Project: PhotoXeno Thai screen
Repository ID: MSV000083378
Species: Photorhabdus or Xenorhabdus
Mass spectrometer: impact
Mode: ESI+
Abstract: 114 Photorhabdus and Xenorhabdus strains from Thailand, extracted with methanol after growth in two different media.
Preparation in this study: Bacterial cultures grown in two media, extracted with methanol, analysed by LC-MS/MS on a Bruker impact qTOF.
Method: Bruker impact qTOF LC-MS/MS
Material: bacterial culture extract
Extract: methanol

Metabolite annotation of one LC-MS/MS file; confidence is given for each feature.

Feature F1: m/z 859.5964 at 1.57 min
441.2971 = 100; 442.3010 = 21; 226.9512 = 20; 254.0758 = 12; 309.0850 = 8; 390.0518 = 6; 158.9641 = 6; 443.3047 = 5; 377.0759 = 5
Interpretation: Ion formula C52H84NaO8+; adduct and structure open. Likely class: Benzene and substituted derivatives. Estimated probability 0.98.
Structure candidates for C26H42O4 [2M+Na]+, most likely first: Diisononyl phthalate, CC(C)CCCCCCOC(=O)c1ccccc1C(=O)OCCCCCCC(C)C: 0.25; bis(2,4-dimethylheptyl) benzene-1,2-dicarboxylate, CCCC(C)CC(C)COC(=O)c1ccccc1C(=O)OCC(C)CC(C)CCC: 0.10; Bis(3,5,5-trimethylhexyl) phthalate, CC(CCOC(=O)c1ccccc1C(=O)OCCC(C)CC(C)(C)C)CC(C)(C)C: 0.08; Dinonyl phthalate, CCCCCCCCCOC(=O)c1ccccc1C(=O)OCCCCCCCCC: 0.06; bis(2,6-dimethylheptyl) benzene-1,2-dicarboxylate, CC(C)CCCC(C)COC(=O)c1ccccc1C(=O)OCC(C)CCCC(C)C: 0.04; not listed: 0.47

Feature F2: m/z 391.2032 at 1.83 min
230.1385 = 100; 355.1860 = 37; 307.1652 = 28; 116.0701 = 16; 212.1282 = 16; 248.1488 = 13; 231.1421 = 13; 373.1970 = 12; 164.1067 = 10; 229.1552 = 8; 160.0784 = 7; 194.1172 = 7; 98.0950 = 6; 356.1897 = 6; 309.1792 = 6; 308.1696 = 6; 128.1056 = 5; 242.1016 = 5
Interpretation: Likely formula C17H30N2O8 ([M+H]+, ion C17H31N2O8+). Likely class: Carboxylic acids and derivatives. Estimated probability 0.93.
Structure candidates for C17H30N2O8 [M+H]+, most likely first: CC(C)CC(NCC(=O)C(O)C(O)C(O)CO)C(=O)N1CCCC1C(=O)O (in silico): 0.17; CCC(C)C(NCC(=O)C(O)C(O)C(O)CO)C(=O)N1CCCC1C(=O)O (in silico): 0.03; not listed: 0.80
Peak assignments: 98.0950 C6H12N+; 116.0701 C5H10NO2+; 128.1056 C7H14NO+; 164.1067 C10H14NO+; 194.1172 C11H16NO2+ (C6H15NO6 lost); 212.1282 C11H18NO3+ (C6H13NO5 lost); 229.1552 C11H21N2O3+ (C6H10O5 lost); 230.1385 C11H20NO4+ (C6H11NO4 lost); 242.1016 C11H16NO5+ (C6H15NO3 lost); 248.1488 C11H22NO5+ (C6H9NO3 lost); 307.1652 C16H23N2O4+ (CH8O4 lost); 309.1792 C16H25N2O4+ (CH6O4 lost); 355.1860 C17H27N2O6+ (2 H2O lost); 373.1970 C17H29N2O7+ (H2O lost)

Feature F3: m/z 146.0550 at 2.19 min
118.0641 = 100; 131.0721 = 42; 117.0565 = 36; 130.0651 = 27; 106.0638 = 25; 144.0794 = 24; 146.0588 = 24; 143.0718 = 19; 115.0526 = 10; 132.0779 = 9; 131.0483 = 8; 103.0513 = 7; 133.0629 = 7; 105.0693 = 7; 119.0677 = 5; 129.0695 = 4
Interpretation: Not annotated.

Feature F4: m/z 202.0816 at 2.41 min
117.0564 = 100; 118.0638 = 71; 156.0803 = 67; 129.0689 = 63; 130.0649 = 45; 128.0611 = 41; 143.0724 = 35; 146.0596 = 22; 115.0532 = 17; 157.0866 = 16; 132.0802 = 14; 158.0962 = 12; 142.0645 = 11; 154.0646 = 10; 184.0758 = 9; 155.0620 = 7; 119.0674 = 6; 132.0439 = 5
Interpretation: Unknown.

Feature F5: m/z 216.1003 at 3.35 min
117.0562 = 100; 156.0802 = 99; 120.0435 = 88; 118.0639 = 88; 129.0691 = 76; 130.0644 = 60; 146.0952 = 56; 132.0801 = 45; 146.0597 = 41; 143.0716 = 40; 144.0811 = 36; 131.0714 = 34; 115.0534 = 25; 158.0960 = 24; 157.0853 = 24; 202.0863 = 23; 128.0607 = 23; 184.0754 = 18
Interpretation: Ion formula C13H14NO2+; adduct and structure open. Estimated probability 0.91.
Peak assignments: 115.0534 C9H7+ (C4H7NO2 lost); 118.0639 C8H8N+ (C5H6O2 lost); 120.0435 C7H6NO+ (C6H8O lost); 129.0691 C10H9+ (C3H5NO2 lost); 130.0644 C9H8N+ (C4H6O2 lost); 132.0801 C9H10N+ (C4H4O2 lost); 144.0811 C10H10N+ (C3H4O2 lost); 146.0597 C9H8NO+ (C4H6O lost); 146.0952 C10H12N+ (C3H2O2 lost); 156.0802 C11H10N+ (C2H4O2 lost); 158.0960 C11H12N+ (C2H2O2 lost); 184.0754 C12H10NO+ (CH4O lost); 202.0863 C12H12NO2+ (CH2 lost)

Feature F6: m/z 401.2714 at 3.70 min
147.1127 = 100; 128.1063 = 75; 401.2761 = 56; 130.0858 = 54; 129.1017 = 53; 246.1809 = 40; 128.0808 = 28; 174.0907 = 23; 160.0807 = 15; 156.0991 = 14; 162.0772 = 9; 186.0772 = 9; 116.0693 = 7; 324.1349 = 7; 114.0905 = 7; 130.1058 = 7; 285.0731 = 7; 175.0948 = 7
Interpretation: Likely formula C19H36N4O5 ([M+H]+, ion C19H37N4O5+). Likely class: Polypeptides. Estimated probability 0.94.
Structure candidates for C19H36N4O5 [M+H]+, most likely first: CCC(C)C(NC(C)=O)C(=O)NC(C(=O)NC(CCCCN)C(=O)O)C(C)C (in silico): 0.06; CC(=O)NC(CC(C)C)C(=O)NC(C(=O)NC(CCCCN)C(=O)O)C(C)C (in silico): 0.05; not listed: 0.89
Peak assignments: 114.0905 C6H12NO+; 116.0693 C5H10NO2+; 128.0808 C5H10N3O+; 128.1063 C7H14NO+; 129.1017 C6H13N2O+; 130.0858 C6H12NO2+; 147.1127 C6H15N2O2+; 174.0907 C11H12NO+; 401.2761 C19H37N4O5+ (precursor)

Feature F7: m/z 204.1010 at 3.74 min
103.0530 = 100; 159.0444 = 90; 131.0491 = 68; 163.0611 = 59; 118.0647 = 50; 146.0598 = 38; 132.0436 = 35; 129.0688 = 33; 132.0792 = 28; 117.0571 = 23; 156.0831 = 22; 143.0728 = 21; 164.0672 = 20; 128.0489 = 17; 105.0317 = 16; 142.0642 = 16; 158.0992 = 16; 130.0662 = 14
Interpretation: Ion formula C12H14NO2+; adduct and structure open. Estimated probability 1.00.
Peak assignments: 103.0530 C8H7+ (C4H7NO2 lost); 105.0317 C7H5O+ (C5H9NO lost); 118.0647 C8H8N+ (C4H6O2 lost); 128.0489 C9H6N+ (C3H8O2 lost); 129.0688 C10H9+ (C2H5NO2 lost); 130.0662 C9H8N+ (C3H6O2 lost); 131.0491 C9H7O+ (C3H7NO lost); 132.0436 C8H6NO+ (C4H8O lost); 132.0792 C9H10N+ (C3H4O2 lost); 142.0642 C10H8N+ (C2H6O2 lost); 146.0598 C9H8NO+ (C3H6O lost); 159.0444 C10H7O2+ (C2H7N lost)

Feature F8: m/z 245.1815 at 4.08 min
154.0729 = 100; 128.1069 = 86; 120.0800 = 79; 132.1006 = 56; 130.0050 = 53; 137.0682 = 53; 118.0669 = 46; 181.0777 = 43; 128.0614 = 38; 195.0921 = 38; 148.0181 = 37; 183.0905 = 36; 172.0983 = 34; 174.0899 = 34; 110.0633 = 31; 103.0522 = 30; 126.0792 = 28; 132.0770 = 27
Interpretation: Unknown.

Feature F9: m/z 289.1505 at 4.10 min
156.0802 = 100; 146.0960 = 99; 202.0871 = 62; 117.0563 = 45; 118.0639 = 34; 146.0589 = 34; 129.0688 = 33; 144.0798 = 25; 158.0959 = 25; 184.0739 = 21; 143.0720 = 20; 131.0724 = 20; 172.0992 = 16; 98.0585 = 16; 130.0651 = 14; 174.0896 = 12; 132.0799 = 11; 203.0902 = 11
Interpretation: Likely formula C16H20N2O3 ([M+H]+, ion C16H21N2O3+). Estimated probability 0.94.
Peak assignments: 98.0585 C5H8NO+ (C11H13NO2 lost); 118.0639 C8H8N+ (C8H13NO3 lost); 129.0688 C10H9+ (C6H12N2O3 lost); 130.0651 C9H8N+ (C7H13NO3 lost); 132.0799 C9H10N+ (C7H11NO3 lost); 144.0798 C10H10N+ (C6H11NO3 lost); 146.0589 C9H8NO+ (C7H13NO2 lost); 146.0960 C10H12N+ (C6H9NO3 lost); 156.0802 C11H10N+ (C5H11NO3 lost); 158.0959 C11H12N+ (C5H9NO3 lost); 174.0896 C11H12NO+ (C5H9NO2 lost); 184.0739 C12H10NO+ (C4H11NO2 lost); 202.0871 C12H12NO2+ (C4H9NO lost)

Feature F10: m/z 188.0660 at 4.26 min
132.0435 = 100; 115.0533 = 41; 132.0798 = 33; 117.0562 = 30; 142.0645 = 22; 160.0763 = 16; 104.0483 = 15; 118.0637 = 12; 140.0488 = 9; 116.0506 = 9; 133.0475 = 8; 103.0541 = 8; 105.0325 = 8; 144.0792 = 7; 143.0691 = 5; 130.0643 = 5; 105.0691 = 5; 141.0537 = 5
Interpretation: No confident match or formula.

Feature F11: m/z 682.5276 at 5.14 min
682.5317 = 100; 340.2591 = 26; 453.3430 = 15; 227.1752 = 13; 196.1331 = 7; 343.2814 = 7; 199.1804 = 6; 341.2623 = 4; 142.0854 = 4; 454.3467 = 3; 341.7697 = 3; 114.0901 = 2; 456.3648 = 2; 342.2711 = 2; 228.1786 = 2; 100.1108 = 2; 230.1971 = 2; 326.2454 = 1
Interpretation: Likely formula C34H67N9O5 ([M+H]+, ion C34H68N9O5+). Likely class: Carboxylic acids and derivatives. Estimated probability 0.96.
Peak assignments: 100.1108 C6H14N+; 114.0901 C6H12NO+; 142.0854 C7H12NO2+; 196.1331 C11H18NO2+; 199.1804 C11H23N2O+; 227.1752 C12H23N2O2+; 230.1971 C10H24N5O+; 682.5317 C34H68N9O5+ (precursor)

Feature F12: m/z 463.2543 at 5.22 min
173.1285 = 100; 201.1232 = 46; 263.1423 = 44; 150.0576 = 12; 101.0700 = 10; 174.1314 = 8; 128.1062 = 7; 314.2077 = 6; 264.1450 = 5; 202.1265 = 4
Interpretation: Likely formula C20H38N4O6S ([M+H]+, ion C20H39N4O6S+). Likely class: Carboxylic acids and derivatives. Estimated probability 0.99.
Structure candidates for C20H38N4O6S [M+H]+, most likely first: CSCCC(NC(=O)C(CC(C)C)NC(=O)C(NC(=O)C(N)C(C)O)C(C)C)C(=O)O (in silico): 0.15; CCC(C)C(NC(=O)C(NC(=O)C(N)C(C)O)C(C)C)C(=O)NC(CCSC)C(=O)O (in silico): 0.05; not listed: 0.80
Peak assignments: 101.0700 C4H9N2O+; 128.1062 C7H14NO+; 150.0576 C5H12NO2S+; 173.1285 C8H17N2O2+; 201.1232 C9H17N2O3+; 263.1423 C11H23N2O3S+; 314.2077 C15H28N3O4+ (C5H11NO2S lost)

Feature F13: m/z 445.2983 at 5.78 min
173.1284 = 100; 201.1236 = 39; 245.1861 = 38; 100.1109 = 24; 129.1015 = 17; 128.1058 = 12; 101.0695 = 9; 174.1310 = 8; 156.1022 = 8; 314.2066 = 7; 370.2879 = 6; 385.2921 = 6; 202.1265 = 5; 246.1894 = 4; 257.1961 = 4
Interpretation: Likely formula C21H40N4O6 ([M+H]+, ion C21H41N4O6+). Estimated probability 0.95.
Peak assignments: 100.1109 C6H14N+; 101.0695 C4H9N2O+; 128.1058 C7H14NO+; 129.1015 C6H13N2O+; 156.1022 C8H14NO2+; 173.1284 C8H17N2O2+; 201.1236 C9H17N2O3+; 245.1861 C12H25N2O3+; 257.1961 C12H25N4O2+ (C9H16O4 lost)

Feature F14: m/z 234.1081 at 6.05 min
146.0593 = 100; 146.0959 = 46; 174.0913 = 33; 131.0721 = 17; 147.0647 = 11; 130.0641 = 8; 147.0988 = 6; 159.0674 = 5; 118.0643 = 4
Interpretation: Likely formula C13H15NO3 ([M+H]+, ion C13H16NO3+). Likely class: Indoles and derivatives. Estimated probability 0.96.
Peak assignments: 118.0643 C8H8N+ (C5H8O3 lost); 130.0641 C9H8N+ (C4H8O3 lost); 146.0593 C9H8NO+ (C4H8O2 lost); 146.0959 C10H12N+ (C3H4O3 lost); 174.0913 C11H12NO+ (C2H4O2 lost)

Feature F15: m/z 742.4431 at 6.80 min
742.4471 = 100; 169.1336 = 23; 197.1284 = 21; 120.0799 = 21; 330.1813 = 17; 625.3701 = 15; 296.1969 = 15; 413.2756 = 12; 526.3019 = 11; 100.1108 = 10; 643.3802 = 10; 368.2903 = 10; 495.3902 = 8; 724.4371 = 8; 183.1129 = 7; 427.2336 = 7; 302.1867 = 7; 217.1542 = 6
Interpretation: Likely formula C38H59N7O8 ([M+H]+, ion C38H60N7O8+). Likely class: Peptidomimetics. Estimated probability 0.98.
Structure candidates for C38H59N7O8 [M+H]+, most likely first: CC(C)C(N)C(=O)NC1C(=O)NC(Cc2ccccc2)C(=O)N2CCCC2C(=O)NC(C(C)C)C(=O)NC(C(C)C)C(=O)NC(C(C)C)C(=O)OC1C (in silico): 0.14; not listed: 0.86
Peak assignments: 100.1108 C6H14N+; 120.0799 C8H10N+; 169.1336 C9H17N2O+; 183.1129 C9H15N2O2+; 197.1284 C10H17N2O2+; 217.1542 C10H21N2O3+; 526.3019 C28H40N5O5+; 643.3802 C33H51N6O7+ (C5H9NO lost); 724.4371 C38H58N7O7+ (H2O lost); 742.4471 C38H60N7O8+ (precursor)

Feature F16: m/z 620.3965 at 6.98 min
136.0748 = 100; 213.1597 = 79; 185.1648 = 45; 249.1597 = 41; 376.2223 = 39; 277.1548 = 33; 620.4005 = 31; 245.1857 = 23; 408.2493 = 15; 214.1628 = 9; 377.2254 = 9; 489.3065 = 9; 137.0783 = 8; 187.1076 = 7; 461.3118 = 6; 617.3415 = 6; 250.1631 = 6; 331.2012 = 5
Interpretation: Likely formula C32H53N5O7 ([M+H]+, ion C32H54N5O7+). Estimated probability 1.00.
Peak assignments: 136.0748 C8H10NO+; 185.1648 C10H21N2O+; 187.1076 C8H15N2O3+; 213.1597 C11H21N2O2+; 376.2223 C20H30N3O4+; 408.2493 C21H34N3O5+; 620.4005 C32H54N5O7+ (precursor)

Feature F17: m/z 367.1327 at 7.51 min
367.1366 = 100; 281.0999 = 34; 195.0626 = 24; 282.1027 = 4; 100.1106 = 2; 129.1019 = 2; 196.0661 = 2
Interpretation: Ion formula C16H24NaO8+; adduct and structure open. Estimated probability 0.97.

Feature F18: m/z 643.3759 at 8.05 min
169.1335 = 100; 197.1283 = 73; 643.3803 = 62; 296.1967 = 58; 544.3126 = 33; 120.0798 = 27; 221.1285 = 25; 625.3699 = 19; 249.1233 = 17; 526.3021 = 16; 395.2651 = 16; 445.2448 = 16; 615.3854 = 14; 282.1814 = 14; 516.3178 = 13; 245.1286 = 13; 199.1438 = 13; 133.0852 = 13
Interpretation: Likely formula C33H50N6O7 ([M+H]+, ion C33H51N6O7+). Likely class: Carboxylic acids and derivatives. Estimated probability 1.00.
Peak assignments: 120.0798 C8H10N+; 169.1335 C9H17N2O+; 197.1283 C10H17N2O2+; 199.1438 C10H19N2O2+; 221.1285 C12H17N2O2+; 445.2448 C23H33N4O5+ (C10H18N2O2 lost); 526.3021 C28H40N5O5+ (C5H11NO2 lost); 544.3126 C28H42N5O6+ (C5H9NO lost); 615.3854 C32H51N6O6+ (CO lost); 625.3699 C33H49N6O6+ (H2O lost); 643.3803 C33H51N6O7+ (precursor)

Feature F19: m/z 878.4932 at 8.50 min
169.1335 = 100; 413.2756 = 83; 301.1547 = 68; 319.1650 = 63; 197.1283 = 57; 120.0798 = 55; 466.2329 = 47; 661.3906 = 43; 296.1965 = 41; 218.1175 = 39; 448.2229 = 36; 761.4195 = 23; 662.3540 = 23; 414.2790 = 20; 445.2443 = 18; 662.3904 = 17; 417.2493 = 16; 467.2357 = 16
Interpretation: Ion formula C46H68N7O10+; adduct and structure open. Estimated probability 0.90.
Peak assignments: 120.0798 C8H10N+; 169.1335 C9H17N2O+; 197.1283 C10H17N2O2+; 218.1175 C13H16NO2+

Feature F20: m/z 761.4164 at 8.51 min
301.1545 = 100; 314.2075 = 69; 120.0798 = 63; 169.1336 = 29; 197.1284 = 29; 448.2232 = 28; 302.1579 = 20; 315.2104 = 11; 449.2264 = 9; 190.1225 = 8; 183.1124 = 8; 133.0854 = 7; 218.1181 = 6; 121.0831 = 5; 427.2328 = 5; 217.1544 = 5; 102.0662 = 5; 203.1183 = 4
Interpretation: Formula C41H56N6O8, ion [M+H]+. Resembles xentrivalpeptide Q (CC(C)C(NC(=O)Cc1ccccc1)C(=O)NC1C(=O)NC(Cc2ccccc2)C(=O)N2CCCC2C(=O)NC(C(C)C)C(=O)NC(C(C)C)C(=O)OC1C) but not peak for peak; possibly an isomer. (Peptidomimetics) Co-elutes with F19, which gives this ion as a fragment: possibly formed in the source.
Peak assignments: 120.0798 C8H10N+; 169.1336 C9H17N2O+; 190.1225 C12H16NO+; 197.1284 C10H17N2O2+; 218.1181 C13H16NO2+

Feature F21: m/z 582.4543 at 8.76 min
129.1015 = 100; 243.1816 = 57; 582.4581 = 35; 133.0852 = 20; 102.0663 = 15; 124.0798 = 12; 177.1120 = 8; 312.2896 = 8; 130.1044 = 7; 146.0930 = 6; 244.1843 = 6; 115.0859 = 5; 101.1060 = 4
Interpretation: Ion formula C31H60N5O5+; adduct and structure open. Estimated probability 0.96.
Peak assignments: 101.1060 C5H13N2+; 102.0663 C3H8N3O+; 115.0859 C5H11N2O+; 129.1015 C6H13N2O+; 312.2896 C19H38NO2+; 582.4581 C31H60N5O5+ (precursor)

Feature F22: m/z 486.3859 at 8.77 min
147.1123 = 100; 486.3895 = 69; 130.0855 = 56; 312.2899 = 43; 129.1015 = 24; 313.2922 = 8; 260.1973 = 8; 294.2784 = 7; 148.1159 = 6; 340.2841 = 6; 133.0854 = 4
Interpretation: Likely formula C26H51N3O5 ([M+H]+, ion C26H52N3O5+). Likely class: Polypeptides. Estimated probability 1.00.
Structure candidates for C26H51N3O5 [M+H]+, most likely first: CCCCCCCCCCCC(O)CC(=O)NC(C(=O)NC(CCCCN)C(=O)O)C(C)CC (in silico): 0.09; CCCCCCCCCCCC(O)CC(=O)NC(CC(C)C)C(=O)NC(CCCCN)C(=O)O (in silico): 0.04; not listed: 0.87
Peak assignments: 129.1015 C6H13N2O+; 130.0855 C6H12NO2+; 147.1123 C6H15N2O2+; 294.2784 C19H36NO+ (C7H16N2O4 lost); 312.2899 C19H38NO2+ (C7H14N2O3 lost); 340.2841 C20H38NO3+ (C6H14N2O2 lost); 486.3895 C26H52N3O5+ (precursor)

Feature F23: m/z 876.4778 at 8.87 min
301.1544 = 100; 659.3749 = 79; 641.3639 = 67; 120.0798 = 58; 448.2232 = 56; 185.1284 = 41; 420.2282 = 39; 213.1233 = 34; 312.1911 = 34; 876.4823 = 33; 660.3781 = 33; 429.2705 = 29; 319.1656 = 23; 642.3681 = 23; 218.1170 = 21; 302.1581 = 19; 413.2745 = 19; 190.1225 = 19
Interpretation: Level 3: related to the [M+H]+ ion of xentrivalpeptide A, CC(C)C(NC(=O)Cc1ccccc1)C(=O)NC1C(=O)NC(Cc2ccccc2)C(=O)N2CCCC2C(=O)NC(C(C)C)C(=O)NC(C(C)C)C(=O)NC(C(C)C)C(=O)OC1C, with +O (+15.9949 Da). Formula C46H65N7O10, [M+H]+. Reads as an extra oxygen (hydroxylated or oxidized form).
Peak assignments: 120.0798 C8H10N+; 190.1225 C12H16NO+; 218.1170 C13H16NO2+; 876.4823 C46H66N7O10+ (precursor)

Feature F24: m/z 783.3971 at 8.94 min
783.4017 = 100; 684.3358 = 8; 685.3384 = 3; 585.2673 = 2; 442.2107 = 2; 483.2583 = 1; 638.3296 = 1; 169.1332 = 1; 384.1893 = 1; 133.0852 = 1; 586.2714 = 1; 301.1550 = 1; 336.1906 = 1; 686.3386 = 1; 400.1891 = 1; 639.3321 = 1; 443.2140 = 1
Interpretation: Likely formula C41H56N6O8 ([M+Na]+, ion C41H56N6NaO8+). Likely class: Peptidomimetics. Another ion of the same compound would help confirm this. Estimated probability 0.91.
Peak assignments: 169.1332 C9H17N2O+; 783.4017 C41H56N6NaO8+ (precursor)

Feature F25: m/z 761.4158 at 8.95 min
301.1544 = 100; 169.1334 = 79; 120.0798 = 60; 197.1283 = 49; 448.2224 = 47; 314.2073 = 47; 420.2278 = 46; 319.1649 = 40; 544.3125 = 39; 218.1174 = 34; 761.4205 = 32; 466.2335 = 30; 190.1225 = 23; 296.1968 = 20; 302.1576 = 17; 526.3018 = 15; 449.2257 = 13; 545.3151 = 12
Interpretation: Likely formula C41H56N6O8 ([M+H]+, ion C41H57N6O8+). Likely class: Peptidomimetics. Estimated probability 1.00.
Structure candidates for C41H56N6O8 [M+H]+, most likely first: xentrivalpeptide Q, CC(C)C(NC(=O)Cc1ccccc1)C(=O)NC1C(=O)NC(Cc2ccccc2)C(=O)N2CCCC2C(=O)NC(C(C)C)C(=O)NC(C(C)C)C(=O)OC1C: 0.13; not listed: 0.87
Peak assignments: 120.0798 C8H10N+; 169.1334 C9H17N2O+; 190.1225 C12H16NO+; 197.1283 C10H17N2O2+; 218.1174 C13H16NO2+; 761.4205 C41H57N6O8+ (precursor)

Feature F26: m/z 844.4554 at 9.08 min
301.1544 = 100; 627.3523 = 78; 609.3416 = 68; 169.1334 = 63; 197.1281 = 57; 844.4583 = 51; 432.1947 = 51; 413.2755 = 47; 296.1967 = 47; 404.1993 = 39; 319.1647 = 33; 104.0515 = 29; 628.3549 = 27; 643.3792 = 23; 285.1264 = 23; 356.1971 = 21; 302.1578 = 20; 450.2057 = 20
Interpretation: Level 3: related to the [M+H]+ ion of xentrivalpeptide A, CC(C)C(NC(=O)Cc1ccccc1)C(=O)NC1C(=O)NC(Cc2ccccc2)C(=O)N2CCCC2C(=O)NC(C(C)C)C(=O)NC(C(C)C)C(=O)NC(C(C)C)C(=O)OC1C, with -CH4 (-16.0313 Da). So [M+H]+ of C45H61N7O9. The formula is firmer than the structure.
Peak assignments: 169.1334 C9H17N2O+; 197.1281 C10H17N2O2+; 844.4583 C45H62N7O9+ (precursor)

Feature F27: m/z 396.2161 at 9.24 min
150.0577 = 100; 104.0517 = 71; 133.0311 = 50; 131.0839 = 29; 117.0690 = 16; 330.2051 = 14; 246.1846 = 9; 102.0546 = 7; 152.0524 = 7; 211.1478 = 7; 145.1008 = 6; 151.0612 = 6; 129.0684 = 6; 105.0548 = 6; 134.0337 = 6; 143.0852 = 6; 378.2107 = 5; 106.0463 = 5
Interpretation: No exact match. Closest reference: 3-hydroxydecanoyl methionine, CCCCCCCC(O)CC(=O)NC(CCSC)C(=O)O ([M+H]+ 320.1890), shifted by +76.0313 (+C6H4). Formula C21H33NO4S, [M+H]+. The formula is firmer than the structure.
Peak assignments: 102.0546 C4H8NO2+; 104.0517 C4H10NS+; 131.0839 C10H11+; 133.0311 C5H9O2S+; 143.0852 C11H11+; 145.1008 C11H13+; 150.0577 C5H12NO2S+; 378.2107 C21H32NO3S+ (H2O lost)

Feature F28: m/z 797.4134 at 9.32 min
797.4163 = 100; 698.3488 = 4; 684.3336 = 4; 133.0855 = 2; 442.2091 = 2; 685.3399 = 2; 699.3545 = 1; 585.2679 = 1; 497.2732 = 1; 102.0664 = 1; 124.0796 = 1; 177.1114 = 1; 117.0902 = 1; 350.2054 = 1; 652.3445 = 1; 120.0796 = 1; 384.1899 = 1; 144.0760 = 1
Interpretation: Likely formula C42H58N6O8 ([M+Na]+, ion C42H58N6NaO8+). Likely class: Peptidomimetics. Another ion of the same compound would help confirm this. Estimated probability 0.91.
Peak assignments: 102.0664 C3H8N3O+; 117.0902 C6H13O2+; 797.4163 C42H58N6NaO8+ (precursor)

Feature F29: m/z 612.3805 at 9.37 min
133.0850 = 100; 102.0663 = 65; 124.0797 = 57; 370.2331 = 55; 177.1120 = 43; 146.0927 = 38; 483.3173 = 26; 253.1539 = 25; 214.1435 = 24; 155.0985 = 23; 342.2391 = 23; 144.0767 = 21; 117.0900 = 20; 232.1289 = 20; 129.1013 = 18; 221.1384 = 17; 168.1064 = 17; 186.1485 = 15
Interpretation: Not annotated.
